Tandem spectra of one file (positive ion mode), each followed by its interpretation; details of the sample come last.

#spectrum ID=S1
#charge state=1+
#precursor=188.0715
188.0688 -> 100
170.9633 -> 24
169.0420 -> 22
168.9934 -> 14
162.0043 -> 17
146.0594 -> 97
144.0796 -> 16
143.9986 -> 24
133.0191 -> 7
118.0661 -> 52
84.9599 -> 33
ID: The ion is C11H10NO2+. tR 74 s.

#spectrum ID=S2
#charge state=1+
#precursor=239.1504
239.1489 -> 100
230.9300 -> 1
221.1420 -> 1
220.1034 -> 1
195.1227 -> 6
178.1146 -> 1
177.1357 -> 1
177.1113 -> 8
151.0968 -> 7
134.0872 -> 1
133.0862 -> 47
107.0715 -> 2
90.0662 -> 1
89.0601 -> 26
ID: pentaethylene glycol, OCCOCCOCCOCCOCCO; C10H22O6, [M+H]+. No standard was run. Class: Organooxygen compounds. tR 103 s.
Structure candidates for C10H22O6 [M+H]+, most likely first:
pentaethylene glycol, OCCOCCOCCOCCOCCO: 0.93
none of these: 0.07

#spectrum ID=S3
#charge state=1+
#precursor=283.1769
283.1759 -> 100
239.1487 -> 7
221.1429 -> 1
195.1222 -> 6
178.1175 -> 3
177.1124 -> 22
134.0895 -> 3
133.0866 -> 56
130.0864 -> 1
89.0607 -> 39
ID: [M+H]+, C12H26O7, OCCOCCOCCOCCOCCOCCO, Hexaethylene glycol [level 2]. Class: Organic oxygen compounds / Organooxygen compounds. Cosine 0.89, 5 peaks. tR 123 s.

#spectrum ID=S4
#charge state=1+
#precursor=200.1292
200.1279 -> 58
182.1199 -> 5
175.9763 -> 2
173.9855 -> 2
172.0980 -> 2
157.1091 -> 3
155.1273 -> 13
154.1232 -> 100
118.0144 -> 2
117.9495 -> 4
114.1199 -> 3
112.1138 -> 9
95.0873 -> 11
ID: Likely formula C10H17NO3 ([M+H]+, ion C10H18NO3+). Class: Carboxylic acids and derivatives. tR 124 s.
Structure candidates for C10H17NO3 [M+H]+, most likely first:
4-(acetamidomethyl)cyclohexane-1-carboxylic acid, CC(=O)NCC1CCC(C(=O)O)CC1: 0.27
1-acetamido-4-methylcyclohexane-1-carboxylic acid, CC(=O)NC1(C(=O)O)CCC(C)CC1: 0.07
2-acetamido-2-cyclohexylacetic acid, CC(=O)NC(C(=O)O)C1CCCCC1: 0.06
none of these: 0.60

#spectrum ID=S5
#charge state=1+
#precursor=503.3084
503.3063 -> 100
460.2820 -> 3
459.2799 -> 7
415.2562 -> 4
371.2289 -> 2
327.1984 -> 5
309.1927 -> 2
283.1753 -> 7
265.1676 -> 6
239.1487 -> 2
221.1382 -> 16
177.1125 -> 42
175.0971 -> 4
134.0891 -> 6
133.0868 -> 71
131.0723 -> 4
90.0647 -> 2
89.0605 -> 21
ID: Level 3: C22H46O12 | [M+H]+ | undecaethylene glycol or isomer | OCCOCCOCCOCCOCCOCCOCCOCCOCCOCCOCCO. (Organic oxygen compounds > Organooxygen compounds). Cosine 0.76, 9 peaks. tR 167 s.

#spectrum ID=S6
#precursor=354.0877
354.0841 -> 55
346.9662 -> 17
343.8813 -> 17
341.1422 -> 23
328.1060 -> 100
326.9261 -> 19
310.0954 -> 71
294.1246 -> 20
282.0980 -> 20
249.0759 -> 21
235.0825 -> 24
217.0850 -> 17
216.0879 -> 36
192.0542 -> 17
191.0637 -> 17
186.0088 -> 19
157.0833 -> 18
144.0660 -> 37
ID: Not annotated. tR 198 s.

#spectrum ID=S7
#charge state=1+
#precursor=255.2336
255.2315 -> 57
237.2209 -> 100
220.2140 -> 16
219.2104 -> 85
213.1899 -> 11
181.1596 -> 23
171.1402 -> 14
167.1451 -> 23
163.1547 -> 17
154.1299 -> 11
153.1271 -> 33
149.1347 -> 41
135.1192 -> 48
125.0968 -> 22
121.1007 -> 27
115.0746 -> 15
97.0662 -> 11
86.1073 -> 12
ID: The ion is C16H31O2+. tR 432 s.

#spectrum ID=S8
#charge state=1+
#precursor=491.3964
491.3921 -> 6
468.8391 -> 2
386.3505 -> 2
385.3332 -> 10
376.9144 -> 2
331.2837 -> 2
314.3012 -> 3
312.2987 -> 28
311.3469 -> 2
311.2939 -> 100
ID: Likely formula C27H54O7 ([M+H]+, ion C27H55O7+). Class: Glycerolipids. tR 471 s.
Structure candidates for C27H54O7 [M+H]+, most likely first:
2-[2,3-bis(2-hydroxyethoxy)propoxy]ethyl octadecanoate, CCCCCCCCCCCCCCCCCC(=O)OCCOCC(COCCO)OCCO: 0.30
CCCCCCCCCCCCCCCCCC(=O)OCCOCC(O)COCCOCCO (in silico): 0.08
none of these: 0.62

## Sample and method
Species: Homo sapiens
Instrument: maXis
Study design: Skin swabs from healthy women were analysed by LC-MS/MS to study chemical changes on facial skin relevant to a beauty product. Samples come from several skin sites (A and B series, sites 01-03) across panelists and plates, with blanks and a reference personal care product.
Sample metadata: clinical group: healthy; method: C18 reverse phase, ESI positive, maXis; material: facial skin swab; extract: ethanol-water 1:1
Title: Shiseido skin samples
Accession: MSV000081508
